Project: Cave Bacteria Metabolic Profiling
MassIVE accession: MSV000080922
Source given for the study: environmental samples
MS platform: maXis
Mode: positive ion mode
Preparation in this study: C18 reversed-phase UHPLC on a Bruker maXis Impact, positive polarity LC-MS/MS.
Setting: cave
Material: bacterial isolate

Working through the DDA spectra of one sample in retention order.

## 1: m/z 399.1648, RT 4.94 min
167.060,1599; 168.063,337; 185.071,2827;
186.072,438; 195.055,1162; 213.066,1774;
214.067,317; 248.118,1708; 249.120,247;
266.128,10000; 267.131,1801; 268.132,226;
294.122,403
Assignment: Ion C20H23N4O5+, likely [M+H]+ of C20H22N4O5; structure open. (p = 0.99).
Possible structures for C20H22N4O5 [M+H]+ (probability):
  CC(C)C(NC(=O)c1cc2c(cn1)[nH]c1ccccc12)C(=O)NC(CO)C(=O)O (in silico) 0.20
  other 0.80
Annotated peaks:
  167.060 = C11H7N2+
  185.071 = C11H9N2O+
  195.055 = C12H7N2O+
  213.066 = C12H9N2O2+ (C8H14N2O3 lost)
  248.118 = C16H14N3+ (C4H9NO5 lost)
  266.128 = C16H16N3O+ (C4H7NO4 lost)
  294.122 = C17H16N3O2+ (C3H7NO3 lost)

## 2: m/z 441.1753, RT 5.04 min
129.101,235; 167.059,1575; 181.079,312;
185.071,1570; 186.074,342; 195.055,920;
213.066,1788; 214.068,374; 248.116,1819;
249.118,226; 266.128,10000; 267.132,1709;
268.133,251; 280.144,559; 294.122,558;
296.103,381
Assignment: Ion C22H25N4O6+, likely [M+H]+ of C22H24N4O6; structure open. Class: Carboxylic acids and derivatives. (p = 0.97).
Possible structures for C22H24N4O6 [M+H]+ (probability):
  CC(C)C(NC(=O)c1cc2c(cn1)[nH]c1ccccc12)C(=O)NC(CCC(=O)O)C(=O)O (in silico) 0.22
  other 0.78
Annotated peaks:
  167.059 = C11H7N2+
  185.071 = C11H9N2O+
  195.055 = C12H7N2O+
  213.066 = C12H9N2O2+
  248.116 = C16H14N3+ (C6H11NO6 lost)
  266.128 = C16H16N3O+ (C6H9NO5 lost)
  280.144 = C17H18N3O+ (C5H7NO5 lost)

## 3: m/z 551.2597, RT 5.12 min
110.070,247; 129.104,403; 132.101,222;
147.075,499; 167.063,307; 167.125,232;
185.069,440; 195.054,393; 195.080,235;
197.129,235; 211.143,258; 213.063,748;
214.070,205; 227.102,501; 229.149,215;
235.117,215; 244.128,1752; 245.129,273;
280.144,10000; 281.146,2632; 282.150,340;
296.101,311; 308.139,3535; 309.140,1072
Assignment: Ion C28H35N6O6+, likely [M+H]+ of C28H34N6O6; structure open. Class: Carboxylic acids and derivatives. (p = 0.93).
Annotated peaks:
  129.104 = C6H13N2O+
  213.063 = C7H9N4O4+
  244.128 = C10H18N3O4+
  280.144 = C17H18N3O+

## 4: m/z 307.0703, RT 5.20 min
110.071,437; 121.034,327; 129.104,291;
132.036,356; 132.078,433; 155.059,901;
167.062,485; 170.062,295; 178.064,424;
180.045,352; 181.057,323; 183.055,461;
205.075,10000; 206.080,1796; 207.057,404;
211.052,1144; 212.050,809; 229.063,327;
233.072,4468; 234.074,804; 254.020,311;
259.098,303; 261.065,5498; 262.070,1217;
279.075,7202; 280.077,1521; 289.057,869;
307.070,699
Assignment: Ion C17H11N2O4+, likely [M+H]+ of C17H10N2O4; structure open. Class: Harmala alkaloids. (p = 0.97).
Possible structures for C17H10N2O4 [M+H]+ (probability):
  O=C(O)c1cc2c([nH]c3ccccc32)c(C(=O)c2ccco2)n1 (in silico) 0.14
  O=Cc1ccc(-c2nc(C(=O)O)cc3c2[nH]c2ccccc23)o1 (in silico) 0.03
  other 0.83
Annotated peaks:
  155.059 = C10H7N2+ (C7H4O4 lost)
  167.062 = C11H7N2+ (C6H4O4 lost)
  178.064 = C13H8N+ (C4H3NO4 lost)
  183.055 = C11H7N2O+ (C6H4O3 lost)
  205.075 = C14H9N2+ (C3H2O4 lost)
  207.057 = C13H7N2O+ (C4H4O3 lost)
  211.052 = C12H7N2O2+ (C5H4O2 lost)
  233.072 = C15H9N2O+ (C2H2O3 lost)
  261.065 = C16H9N2O2+ (CH2O2 lost)
  279.075 = C16H11N2O3+ (CO lost)
  307.070 = C17H11N2O4+ precursor

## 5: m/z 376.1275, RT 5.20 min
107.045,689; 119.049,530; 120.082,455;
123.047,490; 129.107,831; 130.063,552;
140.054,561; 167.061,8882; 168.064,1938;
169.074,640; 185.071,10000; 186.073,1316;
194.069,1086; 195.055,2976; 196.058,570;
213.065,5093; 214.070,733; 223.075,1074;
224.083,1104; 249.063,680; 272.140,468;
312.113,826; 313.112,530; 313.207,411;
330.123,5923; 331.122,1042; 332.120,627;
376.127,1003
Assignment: Ion C21H18N3O4+, likely [M+H]+ of C21H17N3O4; structure open. (p = 0.97).
Possible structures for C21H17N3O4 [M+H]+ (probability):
  O=C(NC(Cc1ccc(O)cc1)C(=O)O)c1cc2c(cn1)[nH]c1ccccc12 0.17
  O=C(NC(Cc1ccc(O)cc1)C(=O)O)c1nccc2c1[nH]c1ccccc12 (in silico) 0.16
  other 0.67
Annotated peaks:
  107.045 = C2H7N2O3+
  119.049 = C8H7O+
  120.082 = C8H10N+
  167.061 = C11H7N2+
  185.071 = C11H9N2O+ (C10H9NO3 lost)
  195.055 = C12H7N2O+ (C9H11NO3 lost)
  213.065 = C12H9N2O2+ (C9H9NO2 lost)
  223.075 = C15H11O2+ (C6H7N3O2 lost)
  224.083 = C13H10N3O+ (C8H8O3 lost)
  312.113 = C20H14N3O+ (CH2O2 + H2O lost)
  330.123 = C20H16N3O2+ (CH2O2 lost)
  376.127 = C21H18N3O4+ precursor

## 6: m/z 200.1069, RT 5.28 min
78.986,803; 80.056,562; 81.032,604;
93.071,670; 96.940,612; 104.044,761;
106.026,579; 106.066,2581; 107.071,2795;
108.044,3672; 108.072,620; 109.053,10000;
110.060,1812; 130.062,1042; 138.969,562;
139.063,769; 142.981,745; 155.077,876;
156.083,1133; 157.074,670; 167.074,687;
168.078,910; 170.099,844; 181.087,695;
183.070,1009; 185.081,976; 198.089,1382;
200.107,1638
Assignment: Ion C13H14NO+, likely [M+H]+ of C13H13NO; structure open. (p = 0.93).
Possible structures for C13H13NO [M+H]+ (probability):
  p-(p-Toluidino)phenol, Cc1ccc(Nc2ccc(O)cc2)cc1 0.30
  3-(4-methylanilino)phenol, Cc1ccc(Nc2cccc(O)c2)cc1 0.06
  4-(3-methylanilino)phenol, Cc1cccc(Nc2ccc(O)cc2)c1 0.04
  other 0.60
Annotated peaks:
  81.032 = C5H5O+ (C8H9N lost)
  93.071 = C7H9+ (C6H5NO lost)
  106.066 = C7H8N+ (C6H6O lost)
  108.044 = C6H6NO+ (C7H8 lost)
  110.060 = C6H8NO+ (C7H6 lost)
  200.107 = C13H14NO+ precursor

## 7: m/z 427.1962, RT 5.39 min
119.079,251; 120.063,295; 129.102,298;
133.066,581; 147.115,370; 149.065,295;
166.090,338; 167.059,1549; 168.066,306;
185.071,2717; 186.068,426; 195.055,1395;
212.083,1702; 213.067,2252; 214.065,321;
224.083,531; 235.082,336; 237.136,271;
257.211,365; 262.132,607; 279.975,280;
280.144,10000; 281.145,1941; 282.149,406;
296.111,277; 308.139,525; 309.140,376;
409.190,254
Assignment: Ion C22H27N4O5+, likely [M+H]+ of C22H26N4O5; structure open. Class: Carboxylic acids and derivatives. (p = 0.93).
Possible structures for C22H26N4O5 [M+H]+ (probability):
  CC(C)CC(NC(=O)c1cc2c(cn1)[nH]c1ccccc12)C(=O)NC(C(=O)O)C(C)O 0.30
  CCC(C)C(NC(=O)c1cc2c(cn1)[nH]c1ccccc12)C(=O)NC(C(=O)O)C(C)O 0.29
  other 0.41
Annotated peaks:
  133.066 = C9H9O+
  167.059 = C11H7N2+
  185.071 = C11H9N2O+
  195.055 = C12H7N2O+
  212.083 = C12H10N3O+
  213.067 = C12H9N2O2+
  224.083 = C13H10N3O+
  262.132 = C17H16N3+ (C5H11NO5 lost)
  280.144 = C17H18N3O+ (C5H9NO4 lost)
  308.139 = C18H18N3O2+ (C4H9NO3 lost)

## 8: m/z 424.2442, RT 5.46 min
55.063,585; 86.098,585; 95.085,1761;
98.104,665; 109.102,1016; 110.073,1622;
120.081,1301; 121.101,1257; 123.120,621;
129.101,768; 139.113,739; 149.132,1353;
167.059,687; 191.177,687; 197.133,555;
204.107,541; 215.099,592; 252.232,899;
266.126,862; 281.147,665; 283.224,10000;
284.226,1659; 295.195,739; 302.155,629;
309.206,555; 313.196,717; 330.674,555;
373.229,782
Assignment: [M+H]+ of LPE 14:1, C19H38NO7P (rule-based lipid annotation). Double-bond position and branching are not determined.
Annotated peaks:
  95.085 = C7H11+
  109.102 = C8H13+
  120.081 = C8H10N+
  121.101 = C9H13+
  139.113 = C9H15O+
  149.132 = C11H17+
  197.133 = C15H17+
  252.232 = C16H30NO+ (C3H9O6P lost)
  283.224 = C17H31O3+ (C2H8NO4P lost)
  309.206 = C18H29O4+ (CH10NO3P lost)
  313.196 = C17H30O3P+ (C2H9NO4 lost)

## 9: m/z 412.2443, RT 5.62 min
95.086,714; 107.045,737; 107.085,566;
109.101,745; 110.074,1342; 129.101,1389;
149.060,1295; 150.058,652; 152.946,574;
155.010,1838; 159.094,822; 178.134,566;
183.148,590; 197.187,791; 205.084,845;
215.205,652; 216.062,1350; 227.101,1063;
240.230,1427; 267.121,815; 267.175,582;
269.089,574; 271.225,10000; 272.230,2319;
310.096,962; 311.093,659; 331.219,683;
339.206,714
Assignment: [M+H]+ of LPE 13:0, C18H38NO7P (rule-based lipid annotation). Branching and the place of the chain on the backbone are not determined.
Annotated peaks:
  95.086 = C7H11+
  107.085 = C8H11+
  109.101 = C8H13+
  149.060 = C9H9O2+
  155.010 = C3H8O5P+
  216.062 = C5H15NO6P+ (C13H24O lost)
  240.230 = C15H30NO+ (C3H9O6P lost)
  271.225 = C16H31O3+ (C2H8NO4P lost)

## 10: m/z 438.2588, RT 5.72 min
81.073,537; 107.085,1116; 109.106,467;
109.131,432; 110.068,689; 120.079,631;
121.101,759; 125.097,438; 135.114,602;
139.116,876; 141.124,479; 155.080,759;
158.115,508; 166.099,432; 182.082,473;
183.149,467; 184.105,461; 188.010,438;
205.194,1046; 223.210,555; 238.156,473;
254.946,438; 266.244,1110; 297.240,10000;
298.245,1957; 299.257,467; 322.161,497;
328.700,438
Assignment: [M+H]+ of LPE 15:1, C20H40NO7P (rule-based lipid annotation). Double-bond position and branching are not determined.
Annotated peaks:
  107.085 = C8H11+
  120.079 = C8H10N+
  121.101 = C9H13+
  125.097 = C8H13O+
  182.082 = C9H12NO3+
  188.010 = C6H7NO4P+
  205.194 = C15H25+
  238.156 = C10H25NO3P+
  297.240 = C18H33O3+ (C2H8NO4P lost)
  299.257 = C18H35O3+ (C2H6NO4P lost)

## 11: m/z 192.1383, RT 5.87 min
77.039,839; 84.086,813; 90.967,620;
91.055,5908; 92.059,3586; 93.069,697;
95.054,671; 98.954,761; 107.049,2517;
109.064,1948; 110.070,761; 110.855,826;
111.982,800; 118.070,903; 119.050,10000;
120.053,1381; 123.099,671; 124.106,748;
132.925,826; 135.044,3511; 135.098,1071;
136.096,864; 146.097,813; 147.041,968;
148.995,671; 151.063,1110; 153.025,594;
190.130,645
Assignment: The ion is C12H18NO+. (p = 0.99).
Annotated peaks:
  77.039 = C6H5+ (C6H13NO lost)
  91.055 = C7H7+ (C5H11NO lost)
  93.069 = C7H9+ (C5H9NO lost)
  107.049 = C7H7O+ (C5H11N lost)
  109.064 = C7H9O+ (C5H9N lost)
  119.050 = C8H7O+ (C4H11N lost)
  146.097 = C10H12N+ (C2H6O lost)

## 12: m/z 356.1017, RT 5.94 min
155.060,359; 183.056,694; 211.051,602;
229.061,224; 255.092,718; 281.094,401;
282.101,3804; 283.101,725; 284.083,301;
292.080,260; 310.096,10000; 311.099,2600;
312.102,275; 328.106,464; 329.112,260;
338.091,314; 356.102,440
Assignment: Ion C21H14N3O3+, likely [M+H]+ of C21H13N3O3; structure open. (p = 0.99).
Possible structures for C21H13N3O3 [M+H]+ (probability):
  Pityriacitrin B, O=C(O)c1cc2c([nH]c3ccccc32)c(C(=O)c2c[nH]c3ccccc23)n1 0.43
  O=C(O)c1cc2c([nH]c3ccccc32)c(=O)c(-c2c[nH]c3ccccc23)n1 0.10
  other 0.47
Annotated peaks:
  183.056 = C11H7N2O+ (C10H7NO2 lost)
  211.051 = C12H7N2O2+ (C9H7NO lost)
  255.092 = C18H11N2+ (C3H3NO3 lost)
  282.101 = C19H12N3+ (C2H2O3 lost)
  310.096 = C20H12N3O+ (CH2O2 lost)
  328.106 = C20H14N3O2+ (CO lost)
  356.102 = C21H14N3O3+ precursor

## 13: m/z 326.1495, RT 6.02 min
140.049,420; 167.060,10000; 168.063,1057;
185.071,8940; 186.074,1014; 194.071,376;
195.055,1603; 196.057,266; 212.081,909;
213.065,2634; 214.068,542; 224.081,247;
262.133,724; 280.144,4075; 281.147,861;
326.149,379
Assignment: Ion C18H20N3O3+, likely [M+H]+ of C18H19N3O3; structure open. (p = 0.99).
Possible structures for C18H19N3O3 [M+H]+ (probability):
  CCC(C)C(NC(=O)c1cc2c(cn1)[nH]c1ccccc12)C(=O)O 0.12
  CCC(C)C(NC(=O)c1nccc2c1[nH]c1ccccc12)C(=O)O (in silico) 0.09
  CC(C)CC(NC(=O)c1cc2c(cn1)[nH]c1ccccc12)C(=O)O 0.05
  other 0.74
Annotated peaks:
  140.049 = C10H6N+ (C8H14N2O3 lost)
  167.060 = C11H7N2+ (C7H13NO3 lost)
  185.071 = C11H9N2O+ (C7H11NO2 lost)
  195.055 = C12H7N2O+ (C6H13NO2 lost)
  212.081 = C12H10N3O+ (C6H10O2 lost)
  213.065 = C12H9N2O2+ (C6H11NO lost)
  262.133 = C17H16N3+ (CH2O2 + H2O lost)
  280.144 = C17H18N3O+ (CH2O2 lost)
  326.149 = C18H20N3O3+ precursor

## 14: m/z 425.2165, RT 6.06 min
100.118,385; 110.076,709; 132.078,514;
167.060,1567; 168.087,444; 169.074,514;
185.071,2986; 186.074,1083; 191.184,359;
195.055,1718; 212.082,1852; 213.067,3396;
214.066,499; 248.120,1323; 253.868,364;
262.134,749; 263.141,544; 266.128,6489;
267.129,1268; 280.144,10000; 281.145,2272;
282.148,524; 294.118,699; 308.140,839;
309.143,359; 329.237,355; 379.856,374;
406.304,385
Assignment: Ion C23H29N4O4+, likely [M+H]+ of C23H28N4O4; structure open. Class: Carboxylic acids and derivatives. (p = 0.97).
Possible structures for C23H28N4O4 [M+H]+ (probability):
  CC(C)CC(NC(=O)c1cc2c(cn1)[nH]c1ccccc12)C(=O)NC(C(=O)O)C(C)C 0.22
  CCC(C)C(NC(=O)c1cc2c(cn1)[nH]c1ccccc12)C(=O)NC(C(=O)O)C(C)C 0.19
  other 0.59
Annotated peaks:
  167.060 = C11H7N2+
  169.074 = C11H9N2+
  185.071 = C11H9N2O+
  195.055 = C12H7N2O+
  212.082 = C12H10N3O+
  213.067 = C12H9N2O2+
  248.120 = C16H14N3+ (C7H15NO4 lost)
  262.134 = C17H16N3+ (C6H13NO4 lost)
  266.128 = C16H16N3O+ (C7H13NO3 lost)
  280.144 = C17H18N3O+ (C6H11NO3 lost)
  308.140 = C18H18N3O2+ (C5H11NO2 lost)

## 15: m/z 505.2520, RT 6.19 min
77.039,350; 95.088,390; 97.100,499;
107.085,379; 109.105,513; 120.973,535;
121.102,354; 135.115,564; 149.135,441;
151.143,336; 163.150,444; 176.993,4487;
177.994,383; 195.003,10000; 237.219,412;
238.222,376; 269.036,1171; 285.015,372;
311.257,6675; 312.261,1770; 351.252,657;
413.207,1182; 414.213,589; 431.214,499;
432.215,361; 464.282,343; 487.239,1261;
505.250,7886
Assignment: [M+Na]+ of LPG 16:1, C22H43O9P. (p = 0.94).
Annotated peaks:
  97.100 = C7H13+
  195.003 = C3H9NaO6P+
  431.214 = C19H37NaO7P+ (C3H6O2 lost)
  487.239 = C22H41NaO8P+ (H2O lost)
  505.250 = C22H43NaO9P+ precursor

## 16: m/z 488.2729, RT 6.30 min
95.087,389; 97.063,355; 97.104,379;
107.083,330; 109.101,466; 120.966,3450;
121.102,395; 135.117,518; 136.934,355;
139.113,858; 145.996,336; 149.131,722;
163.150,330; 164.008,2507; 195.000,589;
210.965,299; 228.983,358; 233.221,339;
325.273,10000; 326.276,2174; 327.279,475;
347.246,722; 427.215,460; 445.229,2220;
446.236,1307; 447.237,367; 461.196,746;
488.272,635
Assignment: Ion C22H44NNaO7P+, likely [M+Na]+ of C22H44NO7P; structure open. Class: Glycerophospholipids. (p = 0.97).
Annotated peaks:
  109.101 = C8H13+
  135.117 = C10H15+
  139.113 = C9H15O+
  164.008 = C2H8NNaO4P+
  445.229 = C20H39NaO7P+ (C2H5N lost)
  488.272 = C22H44NNaO7P+ precursor

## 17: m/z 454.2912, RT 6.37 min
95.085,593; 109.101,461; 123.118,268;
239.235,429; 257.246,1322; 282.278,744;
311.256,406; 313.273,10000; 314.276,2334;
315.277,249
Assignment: [M+H]+ of LPE 16:0, C21H44NO7P (rule-based lipid annotation). Branching and the place of the chain on the backbone are not determined.
Annotated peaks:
  95.085 = C7H11+
  109.101 = C8H13+
  239.235 = C16H31O+
  257.246 = C16H33O2+ (C5H12NO5P lost)
  282.278 = C18H36NO+ (C3H9O6P lost)
  311.256 = C19H35O3+ (C2H10NO4P lost)
  313.273 = C19H37O3+ (C2H8NO4P lost)

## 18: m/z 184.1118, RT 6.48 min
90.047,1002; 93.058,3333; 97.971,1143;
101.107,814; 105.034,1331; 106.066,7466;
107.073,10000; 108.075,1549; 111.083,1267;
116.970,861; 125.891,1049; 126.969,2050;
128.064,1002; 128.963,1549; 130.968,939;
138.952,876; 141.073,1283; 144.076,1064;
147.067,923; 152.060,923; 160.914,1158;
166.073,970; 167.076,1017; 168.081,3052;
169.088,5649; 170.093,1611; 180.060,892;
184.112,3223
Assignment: Ion C13H14N+, likely [M+H]+ of C13H13N; structure open. (p = 0.97).
Possible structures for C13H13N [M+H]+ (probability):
  3-Methyl-N-phenylaniline, Cc1cccc(Nc2ccccc2)c1 0.41
  4-methyl-N-phenylaniline, Cc1ccc(Nc2ccccc2)cc1 0.09
  2-methyl-N-phenylaniline, Cc1ccccc1Nc1ccccc1 0.08
  other 0.42
Annotated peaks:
  106.066 = C7H8N+ (C6H6 lost)
  168.081 = C12H10N+ (CH4 lost)
  184.112 = C13H14N+ precursor

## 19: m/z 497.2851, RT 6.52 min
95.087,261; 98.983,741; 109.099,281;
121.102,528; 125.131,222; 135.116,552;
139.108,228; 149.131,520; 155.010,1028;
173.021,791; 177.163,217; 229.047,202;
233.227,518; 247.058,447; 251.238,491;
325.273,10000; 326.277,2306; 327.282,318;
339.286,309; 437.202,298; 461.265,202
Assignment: Ion C23H46O9P+, likely [M+H]+ of C23H45O9P; structure open. Class: Glycerophospholipids. (p = 0.95).
Annotated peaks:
  98.983 = H4O4P+
  121.102 = C9H13+
  135.116 = C10H15+
  149.131 = C11H17+
  155.010 = C3H8O5P+
  233.227 = C17H29+
  251.238 = C17H31O+
  325.273 = C20H37O3+ (C3H9O6P lost)

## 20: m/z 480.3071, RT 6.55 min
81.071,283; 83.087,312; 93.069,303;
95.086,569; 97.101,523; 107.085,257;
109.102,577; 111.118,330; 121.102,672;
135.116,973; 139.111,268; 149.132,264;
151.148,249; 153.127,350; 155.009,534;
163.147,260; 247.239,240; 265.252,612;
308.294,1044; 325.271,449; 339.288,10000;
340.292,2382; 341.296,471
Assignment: Fragments are those of a lysophosphatidylethanolamine. Mass fits LPE 18:1, C23H46NO7P, as [M+H]+. The chain is known only by its carbons and double bonds.
Annotated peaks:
  95.086 = C7H11+
  97.101 = C7H13+
  109.102 = C8H13+
  121.102 = C9H13+
  135.116 = C10H15+
  155.009 = C3H8O5P+
  265.252 = C18H33O+
  308.294 = C20H38NO+ (C3H9O6P lost)
  325.271 = C20H37O3+ (C3H10NO4P lost)
  339.288 = C21H39O3+ (C2H8NO4P lost)

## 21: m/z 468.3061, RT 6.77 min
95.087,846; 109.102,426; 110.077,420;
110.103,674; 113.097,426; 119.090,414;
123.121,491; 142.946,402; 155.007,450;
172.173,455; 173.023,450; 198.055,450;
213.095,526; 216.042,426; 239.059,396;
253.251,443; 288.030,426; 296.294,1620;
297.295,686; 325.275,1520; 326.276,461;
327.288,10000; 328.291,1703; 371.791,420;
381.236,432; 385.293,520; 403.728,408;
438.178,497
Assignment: [M+H]+ of LPE 17:0, C22H46NO7P (rule-based lipid annotation). Branching and the place of the chain on the backbone are not determined.
Annotated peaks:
  95.087 = C7H11+
  109.102 = C8H13+
  113.097 = C7H13O+
  216.042 = C8H11NO4P+
  253.251 = C17H33O+
  296.294 = C19H38NO+ (C3H9O6P lost)
  325.275 = C20H37O3+ (C2H10NO4P lost)
  327.288 = C20H39O3+ (C2H8NO4P lost)
  381.236 = C18H38O6P+ (C4H9NO lost)

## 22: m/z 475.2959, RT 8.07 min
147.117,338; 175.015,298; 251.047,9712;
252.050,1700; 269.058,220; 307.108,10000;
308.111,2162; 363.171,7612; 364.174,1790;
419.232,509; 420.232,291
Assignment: Ion C28H44O4P+, likely [M+H]+ of C28H43O4P; structure open. Class: Organic phosphoric acids and derivatives. (p = 0.90).
Possible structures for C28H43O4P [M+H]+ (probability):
  bis(2,4-ditert-butylphenyl) hydrogen phosphate, CC(C)(C)c1ccc(OP(=O)(O)Oc2ccc(C(C)(C)C)cc2C(C)(C)C)c(C(C)(C)C)c1 0.30
  bis(2,6-ditert-butylphenyl) hydrogen phosphate, CC(C)(C)c1cccc(C(C)(C)C)c1OP(=O)(O)Oc1c(C(C)(C)C)cccc1C(C)(C)C 0.07
  CC(C)(C)CC(C)(C)c1ccc(OP(=O)(O)Oc2ccc(C(C)(C)CC(C)(C)C)cc2)cc1 0.04
  bis(3,5-ditert-butylphenyl) hydrogen phosphate, CC(C)(C)c1cc(OP(=O)(O)Oc2cc(C(C)(C)C)cc(C(C)(C)C)c2)cc(C(C)(C)C)c1 0.03
  other 0.56
Annotated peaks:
  307.108 = C16H20O4P+ (C12H24 lost)
  363.171 = C20H28O4P+ (C8H16 lost)
  419.232 = C24H36O4P+ (C4H8 lost)
